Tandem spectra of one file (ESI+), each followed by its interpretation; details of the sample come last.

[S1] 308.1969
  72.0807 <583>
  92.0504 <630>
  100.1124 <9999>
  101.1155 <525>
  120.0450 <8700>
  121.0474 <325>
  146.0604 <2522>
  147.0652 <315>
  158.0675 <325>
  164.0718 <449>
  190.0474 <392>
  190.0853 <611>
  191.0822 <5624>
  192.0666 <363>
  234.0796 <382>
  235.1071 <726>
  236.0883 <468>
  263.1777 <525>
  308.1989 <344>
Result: Ion C16H26N3O3+, likely [M+H]+ of C16H25N3O3; structure open. Likely class: Benzene and substituted derivatives. tR 3.5 min.
Possible structures for C16H25N3O3 [M+H]+ (probability): CCN(CC)CCOC(=O)c1ccc(NC(=O)C(C)N)cc1 (in silico): 0.21; not listed: 0.79
Peak formulas, by exact mass: 72.0807: C4H10N+; 92.0504: C6H6N+; 100.1124: C6H14N+; 120.0450: C7H6NO+; 146.0604: C9H8NO+; 164.0718: C9H10NO2+; 191.0822: C10H11N2O2+; 263.1777: C15H23N2O2+ loss of CH3NO; 308.1989: C16H26N3O3+ (precursor)

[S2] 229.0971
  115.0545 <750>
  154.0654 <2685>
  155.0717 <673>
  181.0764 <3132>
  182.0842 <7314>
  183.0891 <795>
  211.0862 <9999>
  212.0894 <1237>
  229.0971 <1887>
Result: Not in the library, but it fragments like 3-(9H-pyrido(3,4-b)indol-1-yl)propanoic acid (O=C(O)CCc1nccc2c1[nH]c1ccccc12) offset by -12.0000 = -C. So [M+H]+ of C13H12N2O2. The scaffold is a hypothesis. tR 3.6 min.
Peak formulas, by exact mass: 115.0545: C9H7+; 154.0654: C11H8N+ loss of C2H5NO2; 181.0764: C12H9N2+ loss of CH4O2; 182.0842: C12H10N2+•; 211.0862: C13H11N2O+ loss of H2O; 229.0971: C13H13N2O2+ (precursor)

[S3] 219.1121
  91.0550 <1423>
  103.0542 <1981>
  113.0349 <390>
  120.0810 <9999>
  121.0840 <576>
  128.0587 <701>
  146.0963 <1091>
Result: Ion C12H15N2O2+, likely [M+H]+ of C12H14N2O2; structure open. Likely class: Carboxylic acids and derivatives. tR 3.9 min.
Possible structures for C12H14N2O2 [M+H]+ (probability): Cyclo(L-Phe-Ala), CC1NC(=O)C(Cc2ccccc2)NC1=O: 0.45; not listed: 0.55
Peak formulas, by exact mass: 91.0550: C7H7+; 103.0542: C8H7+; 120.0810: C8H10N+ loss of C4H5NO2; 146.0963: C10H12N+ loss of C2H3NO2

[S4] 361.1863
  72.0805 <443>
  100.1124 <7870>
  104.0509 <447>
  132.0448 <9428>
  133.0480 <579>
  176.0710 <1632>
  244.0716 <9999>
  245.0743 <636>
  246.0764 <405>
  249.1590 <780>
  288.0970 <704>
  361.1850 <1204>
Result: Ion C18H25N4O4+, likely [M+H]+ of C18H24N4O4; structure open. Likely class: Benzene and substituted derivatives. tR 3.9 min.
Possible structures for C18H24N4O4 [M+H]+ (probability): CCN(CC)CCOC(=O)c1ccc(NCn2ccc(=O)[nH]c2=O)cc1 (in silico): 0.12; not listed: 0.88
Peak formulas, by exact mass: 72.0805: C4H10N+; 100.1124: C6H14N+; 132.0448: C8H6NO+; 176.0710: C10H10NO2+; 244.0716: C12H10N3O3+; 361.1850: C18H25N4O4+ (precursor)

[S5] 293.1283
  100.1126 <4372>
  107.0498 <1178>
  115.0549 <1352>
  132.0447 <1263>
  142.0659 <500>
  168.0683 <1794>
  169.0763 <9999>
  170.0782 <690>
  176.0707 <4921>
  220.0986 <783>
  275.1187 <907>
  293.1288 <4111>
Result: Best ion formula, uncertain: C18H17N2O2+. tR 3.6 min.
Peak formulas, by exact mass: 107.0498: C7H7O+; 115.0549: C9H7+; 132.0447: C8H6NO+; 142.0659: C10H8N+; 168.0683: C11H8N2+•; 169.0763: C11H9N2+; 176.0707: C10H10NO2+; 275.1187: C18H15N2O+ loss of H2O; 293.1288: C18H17N2O2+ (precursor)

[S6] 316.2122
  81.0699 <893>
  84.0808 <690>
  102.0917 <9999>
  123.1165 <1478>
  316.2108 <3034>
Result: Ion C16H30NO5+, likely [M+H]+ of C16H29NO5; structure open. Likely class: Fatty Acyls. tR 3.5 min.
Possible structures for C16H29NO5 [M+H]+ (probability): COC(=O)CCC(=O)OCCN1C(C)(C)CC(O)CC1(C)C: 0.11; CC1(C)CC(OC(=O)CCCC(=O)O)CC(C)(C)N1CCO (in silico): 0.03; COC(=O)CCC(=O)OC1CC(C)(C)N(CCO)C(C)(C)C1 (in silico): 0.03; not listed: 0.83
Peak formulas, by exact mass: 81.0699: C6H9+; 84.0808: C5H10N+; 102.0917: C5H12NO+; 123.1165: C9H15+; 316.2108: C16H30NO5+ (precursor)

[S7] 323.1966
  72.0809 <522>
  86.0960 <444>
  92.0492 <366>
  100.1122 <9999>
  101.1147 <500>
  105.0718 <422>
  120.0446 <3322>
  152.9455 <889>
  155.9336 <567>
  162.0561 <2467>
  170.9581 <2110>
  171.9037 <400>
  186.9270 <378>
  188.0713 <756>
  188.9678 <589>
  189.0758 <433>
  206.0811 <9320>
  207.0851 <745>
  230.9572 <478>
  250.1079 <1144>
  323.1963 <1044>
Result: Ion C17H27N2O4+, likely [M+H]+ of C17H26N2O4; structure open. Likely class: Benzene and substituted derivatives. tR 3.6 min.
Peak formulas, by exact mass: 72.0809: C4H10N+; 86.0960: C5H12N+; 100.1122: C6H14N+; 120.0446: C7H6NO+; 162.0561: C9H8NO2+; 206.0811: C11H12NO3+; 250.1079: C13H16NO4+ loss of C4H11N; 323.1963: C17H27N2O4+ (precursor)

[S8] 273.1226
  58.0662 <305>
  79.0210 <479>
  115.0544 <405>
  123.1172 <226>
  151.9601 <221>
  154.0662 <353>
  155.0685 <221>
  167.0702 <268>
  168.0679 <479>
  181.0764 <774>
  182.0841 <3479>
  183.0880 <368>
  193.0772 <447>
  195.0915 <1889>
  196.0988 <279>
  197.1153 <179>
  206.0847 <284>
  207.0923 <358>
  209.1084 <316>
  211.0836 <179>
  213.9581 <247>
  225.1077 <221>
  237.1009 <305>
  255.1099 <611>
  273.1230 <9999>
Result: Ion C15H17N2O3+, likely [M+H]+ of C15H16N2O3; structure open. tR 3.7 min.
Possible structures for C15H16N2O3 [M+H]+ (probability): 4-(9H-Pyrido[3,4-b]indol-1-yl)-1,2,4-butanetriol, OCC(O)CC(O)c1nccc2c1[nH]c1ccccc12: 0.19; OCC(O)C(O)Cc1nccc2c1[nH]c1ccccc12 (in silico): 0.12; not listed: 0.69
Peak formulas, by exact mass: 58.0662: C3H8N+; 115.0544: C9H7+; 154.0662: C11H8N+; 167.0702: C9H11O3+; 168.0679: C11H8N2+•; 181.0764: C12H9N2+ loss of C3H8O3; 182.0841: C12H10N2+•; 193.0772: C13H9N2+ loss of C2H8O3; 195.0915: C13H11N2+ loss of C2H6O3; 207.0923: C14H11N2+ loss of CH6O3; 209.1084: C14H13N2+ loss of CH2O2 + H2O; 273.1230: C15H17N2O3+ (precursor)

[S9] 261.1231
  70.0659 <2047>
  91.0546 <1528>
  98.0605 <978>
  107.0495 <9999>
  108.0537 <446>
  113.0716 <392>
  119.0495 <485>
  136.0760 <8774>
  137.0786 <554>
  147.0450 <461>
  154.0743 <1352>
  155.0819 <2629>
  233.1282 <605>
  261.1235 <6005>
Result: C14H16N2O3, seen as [M+H]+. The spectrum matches cyclo(tyrosyl-prolyl), Oc1ccc(CC2N=C(O)C3CCCN3C2=O)cc1 (MSI level 2). Belongs to Organic acids and derivatives > Carboxylic acids and derivatives. tR 3.0 min.
Peak formulas, by exact mass: 70.0659: C4H8N+ pyrrolinium (proline/pyrrolidine immonium); 91.0546: C7H7+ benzyl/tropylium; 98.0605: C5H8NO+; 107.0495: C7H7O+ hydroxybenzyl; 113.0716: C5H9N2O+; 119.0495: C8H7O+; 136.0760: C8H10NO+ tyrosine immonium; 147.0450: C9H7O2+; 154.0743: C7H10N2O2+•; 155.0819: C7H11N2O2+ (*C1N=C(O)C2CCCN2C1=O); 233.1282: C13H17N2O2+ loss of CO; 261.1235: C14H17N2O3+ (precursor)

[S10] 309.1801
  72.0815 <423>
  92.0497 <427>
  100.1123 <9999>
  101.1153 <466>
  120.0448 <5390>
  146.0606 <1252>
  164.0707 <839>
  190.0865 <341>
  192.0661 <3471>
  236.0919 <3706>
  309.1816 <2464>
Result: Ion C16H25N2O4+, likely [M+H]+ of C16H24N2O4; structure open. Likely class: Benzene and substituted derivatives. tR 3.4 min.
Possible structures for C16H24N2O4 [M+H]+ (probability): CCN(CC)CCOC(=O)c1ccc(NC(=O)C(C)O)cc1 (in silico): 0.22; not listed: 0.78
Peak formulas, by exact mass: 72.0815: C4H10N+; 92.0497: C6H6N+; 100.1123: C6H14N+; 120.0448: C7H6NO+; 146.0606: C9H8NO+; 164.0707: C9H10NO2+; 192.0661: C10H10NO3+; 236.0919: C12H14NO4+ loss of C4H11N; 309.1816: C16H25N2O4+ (precursor)

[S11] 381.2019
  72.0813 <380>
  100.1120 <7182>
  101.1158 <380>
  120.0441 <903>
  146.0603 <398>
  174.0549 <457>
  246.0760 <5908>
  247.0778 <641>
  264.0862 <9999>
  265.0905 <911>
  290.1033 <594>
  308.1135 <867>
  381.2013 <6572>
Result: Ion C19H29N2O6+, likely [M+H]+ of C19H28N2O6; structure open. tR 3.3 min.
Peak formulas, by exact mass: 100.1120: C6H14N+; 120.0441: C7H6NO+; 174.0549: C10H8NO2+; 264.0862: C13H14NO5+; 308.1135: C15H18NO6+ loss of C4H11N; 381.2013: C19H29N2O6+ (precursor)

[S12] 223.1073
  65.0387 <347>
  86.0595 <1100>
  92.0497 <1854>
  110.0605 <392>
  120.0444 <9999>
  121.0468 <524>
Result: Ion C11H15N2O3+, likely [M+H]+ of C11H14N2O3; structure open. tR 3.4 min.
Peak formulas, by exact mass: 86.0595: C4H8NO+; 92.0497: C6H6N+; 120.0444: C7H6NO+

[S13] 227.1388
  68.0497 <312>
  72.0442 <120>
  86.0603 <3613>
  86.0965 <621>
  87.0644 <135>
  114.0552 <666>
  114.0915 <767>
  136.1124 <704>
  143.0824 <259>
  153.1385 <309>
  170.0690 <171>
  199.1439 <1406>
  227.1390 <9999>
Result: Level 2: cyclo(L-Leu-L-4-Hyp) | C11H18N2O3 | [M+H]+ | CC(C)CC1NC(=O)C2CC(O)CN2C1=O A positional isomer or stereoisomer could give the same spectrum. Belongs to Organic acids and derivatives / Carboxylic acids and derivatives. tR 3.4 min.
Peak formulas, by exact mass: 68.0497: C4H6N+; 72.0442: C3H6NO+; 86.0603: C4H8NO+; 86.0965: C5H12N+; 114.0552: C5H8NO2+; 114.0915: C6H12NO+; 136.1124: C9H14N+ loss of C2H5NO3; 143.0824: C6H11N2O2+ loss of C5H8O; 153.1385: C9H17N2+ loss of C2H2O3; 199.1439: C10H19N2O2+ loss of CO; 227.1390: C11H19N2O3+ (precursor)

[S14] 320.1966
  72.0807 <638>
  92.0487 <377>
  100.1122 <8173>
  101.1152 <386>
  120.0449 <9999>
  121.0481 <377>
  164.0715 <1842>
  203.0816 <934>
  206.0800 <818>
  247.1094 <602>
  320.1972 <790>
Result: Formula C17H25N3O3 ([M+H]+), rings plus double bonds: 7. No structure assigned. tR 3.6 min.
Peak formulas, by exact mass: 72.0807: C4H10N+; 100.1122: C6H14N+; 120.0449: C7H6NO+; 164.0715: C9H10NO2+; 203.0816: C11H11N2O2+; 247.1094: C13H15N2O3+ loss of C4H11N; 320.1972: C17H26N3O3+ (precursor)

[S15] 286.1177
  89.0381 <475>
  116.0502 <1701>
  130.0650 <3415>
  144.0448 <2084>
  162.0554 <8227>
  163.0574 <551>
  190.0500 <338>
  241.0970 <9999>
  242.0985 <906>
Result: Ion C15H16N3O3+, likely [M+H]+ of C15H15N3O3; structure open. tR 3.6 min.
Possible structures for C15H15N3O3 [M+H]+ (probability): NC(=O)C1CCCN1C(=O)c1cc(=O)c2ccccc2[nH]1 (in silico): 0.10; not listed: 0.90
Peak formulas, by exact mass: 89.0381: C7H5+; 116.0502: C8H6N+; 130.0650: C9H8N+; 144.0448: C9H6NO+; 162.0554: C9H8NO2+; 241.0970: C14H13N2O2+ loss of CH3NO

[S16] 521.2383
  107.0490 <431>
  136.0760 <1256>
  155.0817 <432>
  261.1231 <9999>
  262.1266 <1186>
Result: Composition C28H33N4O6+; not identified further. Likely class: Carboxylic acids and derivatives. tR 3.0 min.
Peak formulas, by exact mass: 107.0490: C7H7O+; 136.0760: C8H10NO+; 155.0817: C7H11N2O2+; 261.1231: C14H17N2O3+

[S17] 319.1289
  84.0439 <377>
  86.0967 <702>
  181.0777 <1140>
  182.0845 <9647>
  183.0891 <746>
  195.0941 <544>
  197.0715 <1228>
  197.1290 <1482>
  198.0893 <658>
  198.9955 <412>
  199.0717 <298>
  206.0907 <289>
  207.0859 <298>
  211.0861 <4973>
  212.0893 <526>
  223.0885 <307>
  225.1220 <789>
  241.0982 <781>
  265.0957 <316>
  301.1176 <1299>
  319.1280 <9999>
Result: Ion C16H19N2O5+, likely [M+H]+ of C16H18N2O5; structure open. tR 3.0 min.
Possible structures for C16H18N2O5 [M+H]+ (probability): 1-(1H-benzo[f]benzimidazol-2-yl)pentane-1,2,3,4,5-pentol, OCC(O)C(O)C(O)C(O)c1nc2cc3ccccc3cc2[nH]1: 0.15; 1-(1H-perimidin-2-yl)pentane-1,2,3,4,5-pentol, OCC(O)C(O)C(O)C(O)C1=Nc2cccc3cccc(c23)N1: 0.13; 1-(9H-pyrido[3,4-b]indol-1-yl)pentane-1,2,3,4,5-pentol, OCC(O)C(O)C(O)C(O)c1nccc2c1[nH]c1ccccc12 (in silico): 0.12; OCc1cc2c([nH]c3ccccc32)c(C(O)C(O)C(O)CO)n1: 0.05; not listed: 0.55
Peak formulas, by exact mass: 86.0967: C5H12N+; 181.0777: C12H9N2+; 182.0845: C12H10N2+•; 197.0715: C12H9N2O+; 241.0982: C14H13N2O2+ loss of C2H6O3; 319.1280: C16H19N2O5+ (precursor)

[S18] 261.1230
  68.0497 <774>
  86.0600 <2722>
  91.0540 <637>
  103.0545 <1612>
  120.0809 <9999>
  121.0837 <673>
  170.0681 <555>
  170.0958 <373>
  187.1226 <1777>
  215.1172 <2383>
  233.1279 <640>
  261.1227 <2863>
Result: Level 3: C14H16N2O3 | [M+H]+ | cyclo(-L-Phe-D-6-Hyp) or isomer | O=C1C(Cc2ccccc2)NC(=O)C2(O)CCCN12 The spectrum does not separate it from cyclo(Phe-4-Hyp) (O=C1NC(Cc2ccccc2)C(=O)N2CC(O)CC12). (Carboxylic acids and derivatives). tR 3.7 min.
Peak formulas, by exact mass: 68.0497: C4H6N+; 86.0600: C4H8NO+; 91.0540: C7H7+; 103.0545: C8H7+; 120.0809: C8H10N+; 187.1226: C12H15N2+ loss of C2H2O3; 261.1227: C14H17N2O3+ (precursor)

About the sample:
Instrument: ESI-qQTOF Impact II
Preparation in this study: Cultures 7 days at 28 C, ethyl acetate extraction; 2 ul injected on BEH C18 column, water/acetonitrile gradient with formic acid; Bruker Impact II QqTOF, positive mode, data-dependent MS/MS.
Extract: ethyl acetate crude extract
Run type: medium control
Method: positive mode UPLC-MS/MS
Medium: A1
Dataset: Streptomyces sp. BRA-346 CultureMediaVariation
